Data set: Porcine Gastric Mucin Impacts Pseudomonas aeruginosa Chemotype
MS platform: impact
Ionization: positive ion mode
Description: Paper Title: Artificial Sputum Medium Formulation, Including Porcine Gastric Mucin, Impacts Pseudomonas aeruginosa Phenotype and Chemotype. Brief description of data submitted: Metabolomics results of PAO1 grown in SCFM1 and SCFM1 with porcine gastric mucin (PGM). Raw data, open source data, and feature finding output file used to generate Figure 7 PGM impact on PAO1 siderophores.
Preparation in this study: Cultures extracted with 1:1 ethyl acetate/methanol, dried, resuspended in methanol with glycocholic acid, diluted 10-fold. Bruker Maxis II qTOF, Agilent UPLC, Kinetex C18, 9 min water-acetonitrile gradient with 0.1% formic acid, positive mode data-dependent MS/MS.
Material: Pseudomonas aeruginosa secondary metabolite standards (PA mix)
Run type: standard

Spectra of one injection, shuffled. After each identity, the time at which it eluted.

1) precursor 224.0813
picco 152.049: 8 [C11H6N+ (loss of C2H4N2O)] | picco 153.046: 6 | picco 179.061: 100 [C12H7N2+ (loss of CH3NO)] | picco 180.063: 10 | picco 181.075: 8 | picco 207.055: 17 [C13H7N2O+ (loss of NH3)]
-> Level 3: C13H9N3O | [M+H]+ | phenazine-1-carboxamide or isomer | NC(=O)c1cccc2nc3ccccc3nc12. Belongs to Diazanaphthalenes. Observed at 3.8 min.

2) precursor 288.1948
picco 146.060: 11 [C9H8NO+ (loss of C9H18O)] | picco 147.064: 12 | picco 175.062: 86 [C10H9NO2+•] | picco 176.070: 13 [C10H10NO2+ (loss of C8H16)] | picco 186.054: 50 | picco 188.071: 18 [C11H10NO2+ (loss of C7H16)] | picco 242.242: 4 | picco 284.297: 8 | picco 286.178: 36 | picco 288.195: 100 [C18H26NO2+ precursor]
-> Composition C18H26NO2+; not identified further. Class: Quinolines and derivatives. Confidence 1.00. Observed at 10.3 min.

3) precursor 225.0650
picco 152.050: 10 [C11H6N+ (loss of C2H3NO2)] | picco 153.046: 7 | picco 179.060: 100 [C12H7N2+ (loss of CH2O2)] | picco 180.062: 13 | picco 207.055: 20 [C13H7N2O+ (loss of H2O)]
-> [M+H]+ of phenazine-1-carboxylic acid (C13H8N2O2); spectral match. O=C(O)c1cccc2nc3ccccc3nc12. Observed at 4.3 min.

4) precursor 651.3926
picco 85.027: 15 | picco 111.043: 12 [C6H7O2+] | picco 129.054: 28 [C6H9O3+] | picco 135.117: 32 [C10H15+] | picco 147.064: 20 | picco 153.127: 100 [C10H17O+] | picco 171.138: 57 [C10H19O2+] | picco 239.090: 26 [C12H15O5+] | picco 275.113: 15 [C12H19O7+] | picco 293.124: 21 [C12H21O8+]
-> Composition C32H59O13+; not identified further. Class: Fatty Acyls. Confidence 1.00. Observed at 6.7 min.

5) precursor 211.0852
picco 168.068: 100 [C11H8N2+•] | picco 169.072: 16 | picco 181.075: 35 [C12H9N2+ (loss of CH2O)] | picco 182.082: 30 | picco 196.063: 43 [C12H8N2O+•]
-> [M+H]+, C13H10N2O, Cn1c2cccc(=O)c-2nc2ccccc21, Pyocyanin [level 2]. Compound class: Diazanaphthalenes. Observed at 4.1 min.

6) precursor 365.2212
picco 235.083: 13 | picco 238.074: 8 | picco 251.081: 100 [C15H11N2O2+ (loss of C8H18)] | picco 252.086: 50 | picco 265.097: 23 [C16H13N2O2+ (loss of C7H16)] | picco 350.199: 5 | picco 365.223: 6 [C23H29N2O2+ precursor]
-> C23H29N2O2+; most likely C23H28N2O2 as [M+H]+. No structure assigned. Confidence 0.94. Observed at 9.3 min.

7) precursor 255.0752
picco 97.992: 5 | picco 134.955: 12 | picco 154.066: 11 | picco 180.066: 9 | picco 181.075: 100 [C12H9N2+ (loss of C2H2O3)] | picco 182.080: 17 | picco 191.059: 10 [C13H7N2+ (loss of CH2O2 + H2O)] | picco 209.071: 39 [C13H9N2O+ (loss of CH2O2)] | picco 237.064: 43 [C14H9N2O2+ (loss of H2O)]
-> C14H11N2O3+; most likely C14H10N2O3 as [M+H]+. No structure assigned. Confidence 0.92. Observed at 3.7 min.

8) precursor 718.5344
picco 81.070: 6 [C6H9+] | picco 95.083: 4 | picco 125.001: 6 | picco 184.072: 100 [C5H15NO4P+] | picco 265.249: 6 | picco 575.502: 10 [C37H67O4+ (loss of C2H10NO4P)] | picco 577.517: 54 [C37H69O4+ (loss of C2H8NO4P)] | picco 578.523: 27 [C33H73NO4P+ (loss of C6H4O4)]
-> Composition C39H77NO8P+; not identified further. Class: Glycerophospholipids. Confidence 1.00. Observed at 9.3 min.

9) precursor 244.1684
picco 159.068: 100 [C10H9NO+•] | picco 160.072: 13 | picco 172.075: 31 [C11H10NO+ (loss of C5H12)] | picco 173.081: 5 | picco 244.169: 90 [C16H22NO+ precursor]
-> [M+H]+ of C16H21NO: HHQ, CCCCCCCc1cc(=O)c2ccccc2[nH]1. Class: Quinolines and derivatives. Confidence 1.00. Observed at 5.0 min.
Ranked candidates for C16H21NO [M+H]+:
  HHQ, CCCCCCCc1cc(=O)c2ccccc2[nH]1, p=1.00
  something else, p=0.00

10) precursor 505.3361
picco 97.064: 5 [C6H9O+] | picco 135.116: 35 [C10H15+] | picco 153.127: 100 [C10H17O+] | picco 171.137: 51 [C10H19O2+] | picco 189.148: 8 [C10H21O3+]
-> Putatively Rha-C10-C10 (C26H48O9, [M+H]+): CCCCCCCC(CC(=O)O)OC(=O)CC(CCCCCCC)OC1OC(C)C(O)C(O)C1O Regioisomers cannot be ruled out by MS2. Observed at 7.3 min.

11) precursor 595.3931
picco 74.060: 5 [C3H8NO+] | picco 102.054: 45 [C4H8NO2+] | picco 155.143: 23 [C10H19O+] | picco 197.152: 100 [C12H21O2+] | picco 240.194: 14 [C14H26NO2+] | picco 256.192: 7 | picco 270.206: 11 [C15H28NO3+] | picco 298.200: 73 [C16H28NO4+] | picco 299.204: 14 | picco 320.182: 6
-> Composition C32H55N2O8+; not identified further. Class: Carboxylic acids and derivatives. Confidence 0.98. Observed at 6.0 min.

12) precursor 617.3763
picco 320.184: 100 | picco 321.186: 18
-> Composition C32H54N2NaO8+; not identified further. This ion alone may not settle the call. Confidence 0.96. Observed at 6.0 min.

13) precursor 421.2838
picco 251.082: 100 [C15H11N2O2+ (loss of C12H26)] | picco 252.085: 16 | picco 308.152: 8 | picco 309.159: 7 [C19H21N2O2+ (loss of C8H16)] | picco 321.159: 5 [C20H21N2O2+ (loss of C7H16)] | picco 350.199: 15 [C22H26N2O2+•] | picco 351.204: 4 | picco 421.285: 11 [C27H37N2O2+ precursor]
-> C27H37N2O2+; most likely C27H36N2O2 as [M+H]+. No structure assigned. Class: Anthracenes. Confidence 1.00. Observed at 10.6 min.
Ranked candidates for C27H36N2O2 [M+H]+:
  1-(2-ethylhexylamino)-4-(pentylamino)anthracene-9,10-dione, CCCCCNc1ccc(NCC(CC)CCCC)c2c1C(=O)c1ccccc1C2=O, p=0.10
  CCCCCCCCNc1ccc(NCCCCC)c2c1C(=O)c1ccccc1C2=O (in silico), p=0.09
  CCCCC(CC)CNc1ccc(NCCC(C)C)c2c1C(=O)c1ccccc1C2=O, p=0.09
  something else, p=0.72

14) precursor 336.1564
picco 101.949: 7 | picco 169.077: 5 | picco 175.066: 12 | picco 176.062: 6 | picco 179.962: 12 | picco 260.163: 100 [C16H22NO2+ (loss of H5KO2)] | picco 261.164: 17
-> [M+K]+ of C16H27NO4: 3-oxo-C12 homoserine lactone, CCCCCCCCCC(=O)CC(=O)NC1CCOC1=O. Class: Carboxylic acids and derivatives. This ion alone may not settle the call. Confidence 0.92. Observed at 6.0 min.

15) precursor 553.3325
picco 71.049: 3 [C4H7O+] | picco 123.040: 4 | picco 187.054: 6 | picco 211.129: 27 [C10H20NaO3+] | picco 357.188: 25 | picco 358.189: 3 | picco 407.276: 35 [C22H40NaO5+ (loss of C6H10O4)] | picco 550.624: 10 | picco 551.633: 6 | picco 553.333: 100 [C28H50NaO9+ precursor]
-> C28H50NaO9+; most likely C28H50O9 as [M+Na]+. No structure assigned. Class: Fatty Acyls. Confidence 0.92. Observed at 7.8 min.
Ranked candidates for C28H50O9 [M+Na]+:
  CCCCCCCC=CC(CC(=O)O)OC(=O)CC(CCCCCCC)OC1OC(C)C(O)C(O)C1O (in silico), p=0.10
  CCCCC=CCCCC(CC(=O)OC(CCCCCCC)CC(=O)O)OC1OC(C)C(O)C(O)C1O, p=0.08
  something else, p=0.82

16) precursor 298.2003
picco 74.023: 9 [C2H4NO2+] | picco 84.958: 13 | picco 89.057: 7 | picco 102.052: 25 | picco 111.078: 13 | picco 119.084: 13 | picco 153.124: 7 | picco 162.973: 16 | picco 197.153: 100 [C12H21O2+ (loss of C4H7NO2)] | picco 212.235: 8
-> Composition C16H28NO4+; not identified further. Class: Carboxylic acids and derivatives. Confidence 1.00. Observed at 7.2 min.

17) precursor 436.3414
picco 80.946: 6 | picco 119.093: 6 | picco 149.023: 100 [C8H5O3+] | picco 251.045: 5 | picco 282.279: 6 [C18H36NO+ (loss of C8H10O3)] | picco 363.973: 5 | picco 380.422: 7 | picco 393.298: 10 [C24H41O4+ (loss of C2H5N)] | picco 433.203: 5 | picco 434.361: 6
-> Composition C26H46NO4+; not identified further. Class: Benzene and substituted derivatives. Confidence 0.91. Observed at 10.1 min.
